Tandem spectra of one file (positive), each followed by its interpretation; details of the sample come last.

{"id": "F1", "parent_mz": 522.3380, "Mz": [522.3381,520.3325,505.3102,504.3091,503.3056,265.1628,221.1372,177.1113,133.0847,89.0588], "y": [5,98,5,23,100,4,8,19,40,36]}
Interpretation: Unknown. Eluted at 2.9 min.

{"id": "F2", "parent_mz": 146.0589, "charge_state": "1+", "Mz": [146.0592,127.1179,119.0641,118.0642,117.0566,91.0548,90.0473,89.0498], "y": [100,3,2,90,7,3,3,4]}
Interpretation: Composition C9H8NO+; not identified further. Eluted at 3.0 min.
Assigned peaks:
- 146.0592 = precursor
- 118.0642 = C8H8N+ loss of CO

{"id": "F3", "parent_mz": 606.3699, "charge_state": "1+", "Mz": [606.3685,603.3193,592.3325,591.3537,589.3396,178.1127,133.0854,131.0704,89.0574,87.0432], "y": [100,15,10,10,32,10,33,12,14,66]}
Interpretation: Composition C26H56NO14+; not identified further. Eluted at 3.3 min.
Assigned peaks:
- 606.3685 = precursor
- 589.3396 = C26H53O14+ loss of NH3
- 133.0854 = C6H13O3+
- 131.0704 = C6H11O3+
- 87.0432 = C4H7O2+

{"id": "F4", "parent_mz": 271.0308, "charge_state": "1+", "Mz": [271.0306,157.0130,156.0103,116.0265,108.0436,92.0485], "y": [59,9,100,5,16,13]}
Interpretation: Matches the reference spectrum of sulfamethizole. Formula C9H10N4O2S2, ion [M+H]+, structure Cc1nnc(NS(=O)(=O)c2ccc(N)cc2)s1. Eluted at 2.6 min.
Assigned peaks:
- 271.0306 = precursor
- 156.0103 = C6H6NO2S+
- 116.0265 = C3H6N3S+
- 108.0436 = C6H6NO+
- 92.0485 = C6H6N+

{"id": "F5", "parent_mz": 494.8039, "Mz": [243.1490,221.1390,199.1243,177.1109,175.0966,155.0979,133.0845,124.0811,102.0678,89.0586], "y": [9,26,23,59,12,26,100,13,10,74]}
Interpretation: Unknown. Eluted at 3.5 min.

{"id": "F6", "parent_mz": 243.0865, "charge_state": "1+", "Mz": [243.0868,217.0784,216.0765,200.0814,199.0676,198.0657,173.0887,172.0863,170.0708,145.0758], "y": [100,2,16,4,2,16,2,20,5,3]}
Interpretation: Neutral formula C12H10N4O2 ([M+H]+); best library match lumichrome, SMILES Cc1cc2nc3nc(O)nc(O)c3nc2cc1C. Eluted at 3.2 min.
Assigned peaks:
- 243.0868 = precursor
- 216.0765 = C11H10N3O2+ loss of HCN
- 200.0814 = C11H10N3O+ loss of HNCO
- 198.0657 = C11H8N3O+ loss of CH3NO
- 172.0863 = C10H10N3+ loss of C2HNO2
- 170.0708 = C10H8N3+ loss of C2H3NO2
- 145.0758 = C9H9N2+ loss of C3H2N2O2

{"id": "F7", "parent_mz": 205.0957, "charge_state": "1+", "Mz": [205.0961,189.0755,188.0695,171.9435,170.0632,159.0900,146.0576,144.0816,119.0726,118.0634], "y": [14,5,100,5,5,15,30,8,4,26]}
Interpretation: C11H12N2O2, seen as [M+H]+. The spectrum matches Tryptophan, NC(Cc1c[nH]c2ccccc12)C(=O)O (MSI level 2). Could also be O=C(O)CNCc1c[nH]c2ccccc12. Eluted at 1.9 min.
Assigned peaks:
- 205.0961 = precursor
- 188.0695 = C11H10NO2+ loss of NH3
- 159.0900 = C10H11N2+ loss of CH2O2
- 118.0634 = C8H8N+ loss of C3H5NO2

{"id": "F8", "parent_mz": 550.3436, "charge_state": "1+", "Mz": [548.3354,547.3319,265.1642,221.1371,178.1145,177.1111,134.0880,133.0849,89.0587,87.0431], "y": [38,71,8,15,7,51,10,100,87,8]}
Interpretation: Likely formula C23H48O13 ([M+NH4]+, ion C23H52NO13+). Likely class: Organooxygen compounds. Eluted at 2.9 min.
Assigned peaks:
- 265.1642 = C12H25O6+
- 221.1371 = C10H21O5+
- 177.1111 = C8H17O4+
- 133.0849 = C6H13O3+
- 89.0587 = C4H9O2+
- 87.0431 = C4H7O2+
Structure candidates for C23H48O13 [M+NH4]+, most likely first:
- OCCOCCOCCOCCOCCOCCOCCOCCOCCOCCOCCOCO (in silico): 6%
- OCCOCCOCCOCCOCCOCCOCCOCCOCCOCCOCC(O)CO (in silico): 5%
- none of these: 89%

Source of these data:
Organism or sample type: Homo sapiens
Instrument: maXis
Preparation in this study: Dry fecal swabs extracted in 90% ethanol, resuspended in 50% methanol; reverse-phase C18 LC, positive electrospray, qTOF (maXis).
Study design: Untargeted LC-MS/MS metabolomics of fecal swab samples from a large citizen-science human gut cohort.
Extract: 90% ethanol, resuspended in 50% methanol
Clinical group: healthy
Material: feces
Project: AmericanGut3K dataset
Keywords: Fecal
